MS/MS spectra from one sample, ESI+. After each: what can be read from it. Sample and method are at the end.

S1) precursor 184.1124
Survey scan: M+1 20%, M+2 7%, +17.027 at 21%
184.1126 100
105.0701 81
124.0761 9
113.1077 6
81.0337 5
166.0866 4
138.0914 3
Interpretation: C13H14N+; most likely C13H14N as [M]+. No structure assigned. Retention 2.6 min. Energy setting: 30.
Candidates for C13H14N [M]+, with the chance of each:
1-[(3-methylphenyl)methyl]pyridin-1-ium, Cc1cccc(C[n+]2ccccc2)c1 18%
1-(2-phenylethyl)pyridin-1-ium, c1ccc(CC[n+]2ccccc2)cc1 14%
1-[(2-methylphenyl)methyl]pyridin-1-ium, Cc1ccccc1C[n+]1ccccc1 8%
none of these 60%
Assigned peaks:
m/z 105.0701 C8H9+
m/z 184.1126 C13H14N+ (precursor)

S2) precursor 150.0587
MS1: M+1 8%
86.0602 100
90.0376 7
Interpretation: C5H12NO2S+; most likely C5H11NO2S as [M+H]+. No structure assigned. Retention 2.9 min. Energy setting: 30.
Assigned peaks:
m/z 86.0602 C4H8NO+
m/z 90.0376 C3H8NS+

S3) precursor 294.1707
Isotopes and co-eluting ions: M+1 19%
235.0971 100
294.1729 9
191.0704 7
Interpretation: Composition C16H24NO4+; not identified further. Retention 2.6 min. Energy setting: 30.
Assigned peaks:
m/z 191.0704 C11H11O3+
m/z 235.0971 C13H15O4+
m/z 294.1729 C16H24NO4+ (precursor)

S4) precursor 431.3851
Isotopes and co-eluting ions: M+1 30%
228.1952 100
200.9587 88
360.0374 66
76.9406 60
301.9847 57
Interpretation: No annotation. Retention 2.9 min. Energy setting: 30.

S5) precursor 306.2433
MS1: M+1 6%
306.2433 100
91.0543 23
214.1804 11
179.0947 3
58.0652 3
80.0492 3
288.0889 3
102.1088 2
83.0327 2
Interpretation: Composition C19H32NO2+; not identified further. Retention 2.8 min. Energy setting: 30.
Assigned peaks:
m/z 58.0652 C3H8N+
m/z 80.0492 C5H6N+
m/z 91.0543 C7H7+
m/z 179.0947 C10H13NO2+•
m/z 214.1804 C12H24NO2+
m/z 306.2433 C19H32NO2+ (precursor)

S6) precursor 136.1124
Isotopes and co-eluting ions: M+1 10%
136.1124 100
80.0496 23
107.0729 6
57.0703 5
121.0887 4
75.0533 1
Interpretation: Composition C9H14N+; not identified further. Retention 2.9 min. Energy setting: 30.
Assigned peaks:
m/z 57.0703 C4H9+
m/z 80.0496 C5H6N+
m/z 107.0729 C7H9N+•
m/z 121.0887 C8H11N+•
m/z 136.1124 C9H14N+ (precursor)

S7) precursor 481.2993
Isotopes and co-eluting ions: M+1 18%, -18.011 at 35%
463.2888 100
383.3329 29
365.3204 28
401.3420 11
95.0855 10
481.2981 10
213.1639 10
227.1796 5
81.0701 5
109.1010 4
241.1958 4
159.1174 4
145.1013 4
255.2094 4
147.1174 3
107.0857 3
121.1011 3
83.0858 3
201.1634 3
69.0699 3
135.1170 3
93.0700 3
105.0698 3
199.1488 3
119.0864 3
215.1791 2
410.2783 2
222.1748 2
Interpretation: Composition C27H45O5S+; not identified further. Class: Steroids and steroid derivatives. Retention 3.0 min. Energy setting: 30.
Assigned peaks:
m/z 81.0701 C6H9+
m/z 95.0855 C7H11+
m/z 109.1010 C8H13+
m/z 213.1639 C16H21+
m/z 227.1796 C17H23+
m/z 383.3329 C27H43O+
m/z 401.3420 C27H45O2+
m/z 463.2888 C27H43O4S+
m/z 481.2981 C27H45O5S+ (precursor)

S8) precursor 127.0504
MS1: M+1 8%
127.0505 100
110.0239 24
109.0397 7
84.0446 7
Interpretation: C5H7N2O2+; most likely C5H6N2O2 as [M+H]+. No structure assigned. Class: Diazines. Retention 2.8 min. Energy setting: 30.
Candidates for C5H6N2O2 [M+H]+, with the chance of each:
Thymine, Cc1cnc(O)nc1O 32%
6-methyl-1H-pyrimidine-2,4-dione, Cc1cc(=O)[nH]c(=O)[nH]1 7%
none of these 61%
Assigned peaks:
m/z 84.0446 C4H6NO+
m/z 109.0397 C5H5N2O+
m/z 110.0239 C5H4NO2+
m/z 127.0505 C5H7N2O2+ (precursor)

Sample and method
Sample origin: Homo sapiens
Instrument: Thermo Q Exactive Plus Orbitrap
Study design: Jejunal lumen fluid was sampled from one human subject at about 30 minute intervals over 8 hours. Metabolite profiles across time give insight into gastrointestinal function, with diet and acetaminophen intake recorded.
Material: jejunum lumen supernatant
Method: HILIC, positive mode
Time: time point 15
This injection: factor: Time point 15
Dataset: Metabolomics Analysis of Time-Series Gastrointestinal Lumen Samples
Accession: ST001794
